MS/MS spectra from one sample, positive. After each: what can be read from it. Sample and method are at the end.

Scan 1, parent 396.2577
strong (>30%): 79.0545 [C6H7+] 81.0702 [C6H9+] 83.0495 [C5H7O+] 87.0265 [C4H7S+] 91.0544 [C7H7+] 93.0701 [C7H9+] 95.0857 [C7H11+] 105.0701 [C8H9+] 107.0857 [C8H11+] 109.1015 [C8H13+] 117.0701 [C9H9+] 119.0858 [C9H11+] 121.1014 [C9H13+] 131.0858 [C10H11+] 133.1014 [C10H13+] 143.0860 [C11H11+] 145.1015 [C11H13+] 147.1171 [C11H15+] 157.1013 [C12H13+] 159.1171 [C12H15+] 171.1171 [C13H15+] 173.1326 [C13H17+] 185.1327 [C14H17+]
medium (5-30%): 95.0493 [C6H7O+] 101.0423 [C5H9S+] 129.0699 [C10H9+] 135.0808 [C9H11O+] 135.1172 [C10H15+] 161.1327 [C12H17+] 165.0915 [C10H13O2+] 169.1016 [C13H13+] 187.1487 [C14H19+] 199.1483 [C15H19+] 347.1860 361.2140 378.2467 [C22H36NO2S+ (loss of H2O)]
ID: Tentative composition C22H38NO3S+. Confidence 0.84. Elutes at 8.2 min.

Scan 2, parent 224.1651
strong (>30%): 206.1543 [C13H20NO+ (loss of H2O)] 224.1650 [C13H22NO2+ precursor]
medium (5-30%): 164.1072 [C10H14NO+ (loss of C3H8O)]
weak (<5%): 136.0757 138.0915 150.0914 [C9H12NO+ (loss of C4H10O)] 152.1072 [C9H14NO+ (loss of C4H8O)] 163.0995 178.1229 [C11H16NO+ (loss of C2H6O)]
ID: Likely formula C13H21NO2 ([M+H]+, ion C13H22NO2+). Confidence 0.85. Elutes at 8.2 min.

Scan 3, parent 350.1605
strong (>30%): 179.1434 [C12H19O+] 244.0972 [C14H14NO3+] 258.1129 [C15H16NO3+ (loss of C3H8O3)] 286.1076 [C16H16NO4+ (loss of C2H8O2)] 290.1390 [C16H20NO4+ (loss of C2H4O2)]
medium (5-30%): 81.0338 [C5H5O+] 81.0702 [C6H9+] 85.0286 [C4H5O2+] 93.0701 [C7H9+] 95.0857 [C7H11+] 97.1013 [C7H13+] 105.0701 [C8H9+] 107.0858 [C8H11+] 109.1014 [C8H13+] 119.0857 [C9H11+] 121.1013 [C9H13+] 123.0807 [C8H11O+] 137.0963 [C9H13O+] 154.1228 [C9H16NO+] 155.1069 [C9H15O2+] 161.1326 [C12H17+] 188.0707 [C11H10NO2+] 216.0661 [C12H10NO3+] 230.0821 [C13H12NO3+] 230.1174 [C14H16NO2+] 248.0921 [C13H14NO4+] 262.1078 [C14H16NO4+ (loss of C4H8O2)] 318.1346 [C17H20NO5+ (loss of CH4O)] 332.2608 350.1614 [C18H24NO6+ precursor]
weak (<5%): 79.0545 [C6H7+] 109.0650 112.1122 [C7H14N+] 133.1013 [C10H13+] 166.1228 204.0482
ID: Composition C18H24NO6+; not identified further. Confidence 0.99. Elutes at 8.2 min.

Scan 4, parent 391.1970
strong (>30%): 83.0494 [C5H7O+] 87.0443 [C4H7O2+] 101.0599 [C5H9O2+] 149.0237 [C8H5O3+]
medium (5-30%): 81.0702 [C6H9+] 91.0544 [C7H7+] 93.0701 [C7H9+] 95.0492 [C6H7O+] 95.0858 [C7H11+] 105.0700 [C8H9+] 107.0857 [C8H11+] 109.0650 [C7H9O+] 109.1014 [C8H13+] 111.0807 [C7H11O+] 115.0756 [C6H11O2+] 119.0706 [C5H11O3+] 119.0854 [C9H11+] 121.1016 [C9H13+] 123.0808 [C8H11O+] 133.1015 [C10H13+] 135.0809 [C9H11O+] 145.1013 [C11H13+] 149.0964 [C10H13O+] 151.0757 [C9H11O2+] 155.0706 [C8H11O3+] 157.1014 [C12H13+] 161.0965 [C11H13O+] 169.0864 [C9H13O3+] 173.0811 [C8H13O4+] 187.0969 [C9H15O4+] 205.1075 [C9H17O5+] 207.1385 [C13H19O2+] 211.1129 [C15H15O+] 250.1417 251.1452 373.2017
ID: Likely formula C18H30O9 ([M+H]+, ion C18H31O9+). Class: Carboxylic acids and derivatives. Confidence 0.96. Elutes at 8.2 min.

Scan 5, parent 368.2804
strong (>30%): 95.0857 [C7H11+] 109.1014 [C8H13+] 137.0963 [C9H13O+] 154.1228 [C9H16NO+] 155.1068 [C9H15O2+] 165.1278 [C11H17O+] 179.1433 [C12H19O+] 350.2706 [C21H36NO3+ (loss of H2O)]
medium (5-30%): 81.0337 [C5H5O+] 81.0701 [C6H9+] 85.0287 [C4H5O2+] 93.0700 [C7H9+] 95.0494 [C6H7O+] 105.0701 [C8H9+] 107.0858 [C8H11+] 109.0652 [C7H9O+] 119.0858 [C9H11+] 121.1015 [C9H13+] 123.0807 [C8H11O+] 125.0966 [C8H13O+] 130.0864 [C6H12NO2+] 133.1015 [C10H13+] 145.1015 [C11H13+] 157.1225 [C9H17O2+] 161.1327 [C12H17+] 166.1230 [C10H16NO+] 196.1704 [C12H22NO+] 273.1492 301.1439 315.1961 319.1545 332.2585 [C21H34NO2+ (loss of 2 H2O)] 333.1077 333.1698 333.2068 351.1811
ID: Composition C21H38NO4+; not identified further. Confidence 0.96. Elutes at 8.3 min.

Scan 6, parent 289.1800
strong (>30%): 85.0286 [C4H5O2+] 133.1013 [C10H13+] 151.0756 [C9H11O2+] 271.1694 [C18H23O2+ (loss of H2O)]
medium (5-30%): 109.0649 [C7H9O+] 121.1013 [C9H13+] 123.0806 [C8H11O+] 125.0599 [C7H9O2+] 145.1014 [C11H13+] 165.0913 [C10H13O2+] 171.1170 [C13H15+] 177.0912 [C11H13O2+] 185.1327 [C14H17+] 187.1483 [C14H19+] 191.1068 [C12H15O2+ (loss of C6H10O)] 192.1146 213.1276 [C15H17O+ (loss of C3H8O2)] 229.1226 [C15H17O2+ (loss of C3H8O)] 229.1590 [C16H21O+ (loss of C2H4O2)] 289.1798 [C18H25O3+ precursor]
weak (<5%): 93.0700 105.0700 [C8H9+] 107.0856 119.0857 131.0857 135.0805 137.0599 149.0963 157.1013 159.1170 163.0756 173.0963 [C12H13O+] 173.1327 195.1170 [C15H15+ (loss of C3H10O3)] 211.1483 253.1588
ID: Composition C18H25O3+; not identified further. Confidence 1.00. Elutes at 8.3 min.

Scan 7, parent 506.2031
strong (>30%): 149.0236 [C8H5O3+] 207.0656 [C11H11O4+] 265.1074 [C14H17O5+]
weak (<5%): 189.0550 [C11H9O3+]
ID: Likely formula C25H28O10 ([M+NH4]+, ion C25H32NO10+). Class: Carboxylic acids and derivatives. Confidence 0.96. Elutes at 8.3 min.
Ranked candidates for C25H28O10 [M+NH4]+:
  CC(O)COC(=O)c1ccc(C(=O)OCC(C)OC(=O)c2ccc(C(=O)OCC(C)O)cc2)cc1 6%
  CC(O)COC(=O)c1ccccc1C(=O)OCC(C)OC(=O)c1ccccc1C(=O)OCC(C)O (in silico) 4%
  none of these 90%

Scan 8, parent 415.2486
strong (>30%): 119.0858 [C9H11+] 133.1014 [C10H13+] 145.1015 [C11H13+] 151.0757 [C9H11O2+] 159.0808 [C11H11O+] 171.1172 [C13H15+] 199.1121 [C14H15O+] 397.2385 [C25H33O4+ (loss of H2O)]
medium (5-30%): 81.0702 [C6H9+] 93.0701 [C7H9+] 105.0701 [C8H9+] 107.0858 [C8H11+] 109.1014 [C8H13+] 113.0599 [C6H9O2+] 121.1015 [C9H13+] 123.0807 [C8H11O+] 131.0858 [C10H11+] 135.0806 [C9H11O+] 137.0964 [C9H13O+] 143.0858 [C11H11+] 147.0807 [C10H11O+] 156.0938 [C12H12+•] 157.1016 [C12H13+] 159.1172 [C12H15+] 161.0964 [C11H13O+] 165.0914 [C10H13O2+] 173.0966 [C12H13O+] 173.1328 [C13H17+] 177.0915 [C11H13O2+] 189.1278 [C13H17O+] 207.1388 [C13H19O2+] 213.1278 [C15H17O+] 217.1228 [C14H17O2+] 227.1072 [C15H15O2+] 241.1231 [C16H17O2+] 242.1304 [C16H18O2+•]
ID: Composition C25H35O5+; not identified further. Confidence 1.00. Elutes at 8.3 min.

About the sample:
Source given for the study: environmental samples
Acquired on: Q Exactive
Preparation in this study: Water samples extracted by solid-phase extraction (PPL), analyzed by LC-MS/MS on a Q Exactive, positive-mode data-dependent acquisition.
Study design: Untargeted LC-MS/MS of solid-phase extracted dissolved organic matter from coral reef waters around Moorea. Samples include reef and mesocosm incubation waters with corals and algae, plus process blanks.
Setting: coral reef, Moorea
Extract: solid-phase extraction (PPL)
Material: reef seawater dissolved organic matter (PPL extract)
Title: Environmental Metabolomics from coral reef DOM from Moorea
